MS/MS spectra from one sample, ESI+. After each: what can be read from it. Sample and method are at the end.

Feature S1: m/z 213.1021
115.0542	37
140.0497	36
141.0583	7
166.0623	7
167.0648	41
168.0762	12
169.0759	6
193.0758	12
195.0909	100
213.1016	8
Ion C13H13N2O+, likely [M+H]+ of C13H12N2O; structure open. Estimated probability 1.00. Elutes at 567 s.
Possible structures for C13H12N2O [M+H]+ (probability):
49% Cordysinin C, CC(O)c1nccc2c1[nH]c1ccccc12
7% 2-(9H-beta-Carbolin-1-yl)ethanol, OCCc1nccc2c1[nH]c1ccccc12
6% 2-(1H-perimidin-2-yl)ethanol, OCCC1=Nc2cccc3cccc(c23)N1
5% 1-(1H-perimidin-2-yl)ethanol, CC(O)C1=Nc2cccc3cccc(c23)N1
33% something else
Peak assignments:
213.1016 C13H13N2O+ (precursor)
195.0909 C13H11N2+ (H2O lost)
169.0759 C11H9N2+ (C2H4O lost)
140.0497 C10H6N+ (C3H7NO lost)
115.0542 C9H7+ (C4H6N2O lost)

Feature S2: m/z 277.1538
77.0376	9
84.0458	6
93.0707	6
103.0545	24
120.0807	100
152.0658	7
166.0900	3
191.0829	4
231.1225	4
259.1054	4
Composition C15H21N2O3+; not identified further. Possibly formed in the source. Estimated probability 0.96. Elutes at 562 s.
Peak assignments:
120.0807 C8H10N+ (C7H11NO3 lost)
103.0545 C8H7+ (C7H14N2O3 lost)
93.0707 C7H9+ (C8H12N2O3 lost)
77.0376 C6H5+

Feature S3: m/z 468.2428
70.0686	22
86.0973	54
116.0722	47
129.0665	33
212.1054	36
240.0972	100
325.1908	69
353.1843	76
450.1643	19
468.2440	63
Ion C21H34N5O7+, likely [M+H]+ of C21H33N5O7; structure open. Likely class: Polypeptides. Estimated probability 0.96. Elutes at 558 s.
Possible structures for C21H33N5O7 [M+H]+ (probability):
19% CCC(C)C(NC(=O)C(CCC(N)=O)NC(=O)C1CCC(=O)N1)C(=O)N1CCCC1C(=O)O (in silico)
81% something else
Peak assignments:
468.2440 C21H34N5O7+ (precursor)
325.1908 C20H25N2O2+ (CH9N3O5 lost)
240.0972 C10H14N3O4+
129.0665 C5H9N2O2+
86.0973 C5H12N+

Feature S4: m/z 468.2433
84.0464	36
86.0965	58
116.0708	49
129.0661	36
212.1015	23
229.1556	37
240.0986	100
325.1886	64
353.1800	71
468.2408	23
Ion C21H34N5O7+, likely [M+H]+ of C21H33N5O7; structure open. Estimated probability 0.97. Elutes at 565 s.
Possible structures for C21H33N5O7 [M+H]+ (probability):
19% CCC(C)C(NC(=O)C(CCC(N)=O)NC(=O)C1CCC(=O)N1)C(=O)N1CCCC1C(=O)O (in silico)
81% something else
Peak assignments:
468.2408 C21H34N5O7+ (precursor)
353.1800 C16H25N4O5+ (C5H9NO2 lost)
240.0986 C10H14N3O4+
229.1556 C11H21N2O3+
129.0661 C5H9N2O2+
116.0708 C5H10NO2+
86.0965 C5H12N+

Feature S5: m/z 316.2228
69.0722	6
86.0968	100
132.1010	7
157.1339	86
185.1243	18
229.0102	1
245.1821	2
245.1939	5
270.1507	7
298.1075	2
Ion C15H30N3O4+, likely [M+H]+ of C15H29N3O4; structure open. Estimated probability 0.98. Elutes at 583 s.
Possible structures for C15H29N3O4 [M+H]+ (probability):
8% Ala-Ile-Ile, CCC(C)C(NC(=O)C(NC(=O)C(C)N)C(C)CC)C(=O)O
6% Ala-Ile-Leu, CCC(C)C(NC(=O)C(C)N)C(=O)NC(CC(C)C)C(=O)O
5% Ala-Leu-Ile, CCC(C)C(NC(=O)C(CC(C)C)NC(=O)C(C)N)C(=O)O
3% Ala-Leu-Leu, CC(C)CC(NC(=O)C(CC(C)C)NC(=O)C(C)N)C(=O)O
78% something else
Peak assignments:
157.1339 C8H17N2O+ (C7H13NO3 lost)
132.1010 C6H14NO2+ (C9H16N2O2 lost)
86.0968 C5H12N+

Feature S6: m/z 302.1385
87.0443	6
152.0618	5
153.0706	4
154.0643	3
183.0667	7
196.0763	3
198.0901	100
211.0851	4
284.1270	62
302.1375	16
Tentative composition C17H20NO4+. Estimated probability 0.61. Elutes at 587 s.
Peak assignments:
302.1375 C17H20NO4+ (precursor)
284.1270 C17H18NO3+ (H2O lost)
198.0901 C13H12NO+ (C4H8O3 lost)
183.0667 C9H11O4+ (C8H9N lost)
87.0443 C4H7O2+

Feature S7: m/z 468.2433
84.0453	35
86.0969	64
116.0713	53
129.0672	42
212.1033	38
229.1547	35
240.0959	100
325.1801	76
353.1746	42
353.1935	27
Ion C21H34N5O7+, likely [M+H]+ of C21H33N5O7; structure open. Estimated probability 0.96. Elutes at 560 s.
Possible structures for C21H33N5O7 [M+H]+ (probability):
19% CCC(C)C(NC(=O)C(CCC(N)=O)NC(=O)C1CCC(=O)N1)C(=O)N1CCCC1C(=O)O (in silico)
81% something else
Peak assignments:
353.1935 C17H27N3O5+•
353.1746 C20H23N3O3+•
325.1801 C19H23N3O2+•
229.1547 C11H21N2O3+
212.1033 C9H14N3O3+
116.0713 C5H10NO2+
86.0969 C5H12N+
84.0453 C4H6NO+

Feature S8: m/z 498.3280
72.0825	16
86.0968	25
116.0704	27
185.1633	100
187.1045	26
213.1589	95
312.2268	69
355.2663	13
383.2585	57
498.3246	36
Ion C24H44N5O6+, likely [M+H]+ of C24H43N5O6; structure open. Likely class: Polypeptides. Estimated probability 0.98. Elutes at 588 s.
Peak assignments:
498.3246 C24H44N5O6+ (precursor)
383.2585 C23H33N3O2+•
312.2268 C16H30N3O3+ (C8H14N2O3 lost)
213.1589 C11H21N2O2+
116.0704 C5H10NO2+
86.0968 C5H12N+

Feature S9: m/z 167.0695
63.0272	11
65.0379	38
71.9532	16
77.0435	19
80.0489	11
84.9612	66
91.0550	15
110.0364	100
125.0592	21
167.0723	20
Ion C9H11O3+, likely [M+H]+ of C9H10O3; structure open. Estimated probability 0.96. Elutes at 569 s.
Possible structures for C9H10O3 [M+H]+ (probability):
10% COc1ccc(C(C)=O)cc1O
9% Acetovanillone, COc1cc(C(C)=O)ccc1O
81% something else
Peak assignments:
167.0723 C9H11O3+ (precursor)
125.0592 C7H9O2+ (C2H2O lost)
110.0364 C6H6O2+•
91.0550 C7H7+ (C2H4O3 lost)
65.0379 C5H5+ (C4H6O3 lost)

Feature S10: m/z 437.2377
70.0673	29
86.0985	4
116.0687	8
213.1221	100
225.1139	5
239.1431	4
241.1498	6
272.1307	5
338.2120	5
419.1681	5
Ion C21H33N4O6+, likely [M+H]+ of C21H32N4O6; structure open. Estimated probability 0.93. Elutes at 562 s.
Possible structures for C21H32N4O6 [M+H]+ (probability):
7% CCC(C)C(NC(=O)C1CCC(=O)N1)C(=O)N1CCCC1C(=O)N1CCCC1C(=O)O (in silico)
4% CC(C)CC(NC(=O)C1CCC(=O)N1)C(=O)N1CCCC1C(=O)N1CCCC1C(=O)O (in silico)
89% something else
Peak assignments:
241.1498 C7H21N4O5+ (C14H12O lost)
239.1431 C17H19O+ (C4H14N4O5 lost)
213.1221 C10H17N2O3+

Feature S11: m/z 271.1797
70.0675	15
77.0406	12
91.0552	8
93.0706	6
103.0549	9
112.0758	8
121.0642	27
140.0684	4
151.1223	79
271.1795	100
Composition C17H23N2O+; not identified further. Estimated probability 0.99. Elutes at 572 s.
Peak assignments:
271.1795 C17H23N2O+ (precursor)
151.1223 C9H15N2+ (C8H8O lost)
121.0642 C8H9O+ (C9H14N2 lost)
112.0758 C6H10NO+ (C11H13N lost)
103.0549 C8H7+ (C9H16N2O lost)
93.0706 C7H9+ (C10H14N2O lost)
91.0552 C7H7+ (C10H16N2O lost)

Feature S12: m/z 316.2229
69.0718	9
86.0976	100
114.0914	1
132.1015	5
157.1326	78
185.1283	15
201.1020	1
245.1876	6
Ion C15H30N3O4+, likely [M+H]+ of C15H29N3O4; structure open. Estimated probability 0.99. Elutes at 581 s.
Possible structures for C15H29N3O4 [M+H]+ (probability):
8% Ala-Ile-Ile, CCC(C)C(NC(=O)C(NC(=O)C(C)N)C(C)CC)C(=O)O
6% Ala-Ile-Leu, CCC(C)C(NC(=O)C(C)N)C(=O)NC(CC(C)C)C(=O)O
5% Ala-Leu-Ile, CCC(C)C(NC(=O)C(CC(C)C)NC(=O)C(C)N)C(=O)O
3% Ala-Leu-Leu, CC(C)CC(NC(=O)C(CC(C)C)NC(=O)C(C)N)C(=O)O
78% something else
Peak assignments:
245.1876 C12H25N2O3+ (C3H5NO lost)
185.1283 C9H17N2O2+ (C6H13NO2 lost)
157.1326 C8H17N2O+ (C7H13NO3 lost)
132.1015 C6H14NO2+ (C9H16N2O2 lost)
86.0976 C5H12N+

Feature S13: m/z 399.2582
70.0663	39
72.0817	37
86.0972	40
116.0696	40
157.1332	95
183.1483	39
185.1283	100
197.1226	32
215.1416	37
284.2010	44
Ion C19H35N4O5+, likely [M+H]+ of C19H34N4O5; structure open. Estimated probability 0.95. Elutes at 566 s.
Peak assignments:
284.2010 C17H24N4+•
215.1416 C13H17N3+•
185.1283 C9H17N2O2+
183.1483 C10H19N2O+
157.1332 C8H17N2O+
86.0972 C5H12N+
72.0817 C4H10N+
70.0663 C4H8N+

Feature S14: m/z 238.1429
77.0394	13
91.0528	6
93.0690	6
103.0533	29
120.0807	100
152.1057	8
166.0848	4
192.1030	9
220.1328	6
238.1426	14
Ion C13H20NO3+, likely [M+H]+ of C13H19NO3; structure open. Estimated probability 0.96. Elutes at 586 s.
Peak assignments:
238.1426 C13H20NO3+ (precursor)
220.1328 C13H18NO2+ (H2O lost)
192.1030 C11H14NO2+ (C2H6O lost)
120.0807 C8H10N+ (C5H10O3 lost)
103.0533 C8H7+ (C5H13NO3 lost)
93.0690 C7H9+ (C6H11NO3 lost)
77.0394 C6H5+ (C7H15NO3 lost)

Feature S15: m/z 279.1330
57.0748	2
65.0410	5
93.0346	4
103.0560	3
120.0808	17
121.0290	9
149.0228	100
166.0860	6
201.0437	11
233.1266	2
Formula only (level 4): ion C14H19N2O4+; adduct uncertain. Elutes at 564 s.
Peak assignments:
166.0860 C9H12NO2+ (C5H7NO2 lost)
149.0228 C8H5O3+ (C6H14N2O lost)
121.0290 C7H5O2+ (C7H14N2O2 lost)
120.0808 C8H10N+ (C6H9NO4 lost)
93.0346 C6H5O+ (C8H14N2O3 lost)

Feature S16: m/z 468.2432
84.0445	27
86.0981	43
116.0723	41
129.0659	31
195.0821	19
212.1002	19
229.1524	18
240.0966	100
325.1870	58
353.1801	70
Ion C21H34N5O7+, likely [M+H]+ of C21H33N5O7; structure open. Estimated probability 0.96. Elutes at 562 s.
Possible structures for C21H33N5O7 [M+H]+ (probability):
19% CCC(C)C(NC(=O)C(CCC(N)=O)NC(=O)C1CCC(=O)N1)C(=O)N1CCCC1C(=O)O (in silico)
81% something else
Peak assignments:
353.1801 C16H25N4O5+ (C5H9NO2 lost)
325.1870 C15H25N4O4+ (C6H9NO3 lost)
240.0966 C10H14N3O4+
129.0659 C5H9N2O2+
84.0445 C4H6NO+

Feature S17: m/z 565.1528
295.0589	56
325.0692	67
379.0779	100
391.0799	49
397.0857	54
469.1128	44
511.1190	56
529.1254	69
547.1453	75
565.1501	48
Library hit: Isoschaftoside; C26H28O14; [M+H]+; O=c1cc(-c2ccc(O)cc2)oc2c(C3OC(CO)C(O)C(O)C3O)c(O)c(C3OCC(O)C(O)C3O)c(O)c12. Could also be Schaftoside (O=c1cc(-c2ccc(O)cc2)oc2c(C3OCC(O)C(O)C3O)c(O)c(C3OC(CO)C(O)C(O)C3O)c(O)c12). Elutes at 560 s.
Peak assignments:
565.1501 C26H29O14+ (precursor)
547.1453 C26H27O13+ (H2O lost)
469.1128 C24H21O10+ (C2H8O4 lost)
325.0692 C18H13O6+
295.0589 C17H11O5+

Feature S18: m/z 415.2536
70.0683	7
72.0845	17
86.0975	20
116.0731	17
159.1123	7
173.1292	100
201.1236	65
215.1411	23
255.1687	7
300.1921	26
Ion C19H35N4O6+, likely [M+H]+ of C19H34N4O6; structure open. Estimated probability 0.99. Elutes at 585 s.
Peak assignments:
300.1921 C14H26N3O4+ (C5H9NO2 lost)
255.1687 C13H23N2O3+ (C6H12N2O3 lost)
215.1411 C13H17N3+•
201.1236 C9H17N2O3+
173.1292 C8H17N2O2+
159.1123 C7H15N2O2+
86.0975 C5H12N+

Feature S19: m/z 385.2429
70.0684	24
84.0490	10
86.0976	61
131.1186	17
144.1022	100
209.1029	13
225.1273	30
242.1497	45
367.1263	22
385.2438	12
Ion C18H33N4O5+, likely [M+H]+ of C18H32N4O5; structure open. Likely class: Carboxylic acids and derivatives. Estimated probability 0.96. Elutes at 565 s.
Peak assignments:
385.2438 C18H33N4O5+ (precursor)
242.1497 C11H20N3O3+ (C7H13NO2 lost)
225.1273 C16H17O+ (C2H16N4O4 lost)
209.1029 C9H13N4O2+ (C9H20O3 lost)
144.1022 C7H14NO2+
131.1186 C6H15N2O+
86.0976 C5H12N+

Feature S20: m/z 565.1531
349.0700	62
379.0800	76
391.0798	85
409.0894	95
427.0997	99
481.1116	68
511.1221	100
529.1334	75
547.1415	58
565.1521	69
Neutral formula C26H28O14 ([M+H]+); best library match Isoschaftoside, SMILES O=c1cc(-c2ccc(O)cc2)oc2c(C3OC(CO)C(O)C(O)C3O)c(O)c(C3OCC(O)C(O)C3O)c(O)c12. Ambiguous: Schaftoside (O=c1cc(-c2ccc(O)cc2)oc2c(C3OCC(O)C(O)C3O)c(O)c(C3OC(CO)C(O)C(O)C3O)c(O)c12) fits too. Elutes at 570 s.
Peak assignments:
565.1521 C26H29O14+ (precursor)
547.1415 C26H27O13+ (H2O lost)
529.1334 C26H25O12+ (2 H2O lost)
511.1221 C26H23O11+ (3 H2O lost)
481.1116 C25H21O10+ (CH8O4 lost)
427.0997 C22H19O9+ (C4H10O5 lost)

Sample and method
Source given for the study: vinegar
Acquired on: Agilent 5977B,  TripleTOF5600
Material: commercial vinegar
Data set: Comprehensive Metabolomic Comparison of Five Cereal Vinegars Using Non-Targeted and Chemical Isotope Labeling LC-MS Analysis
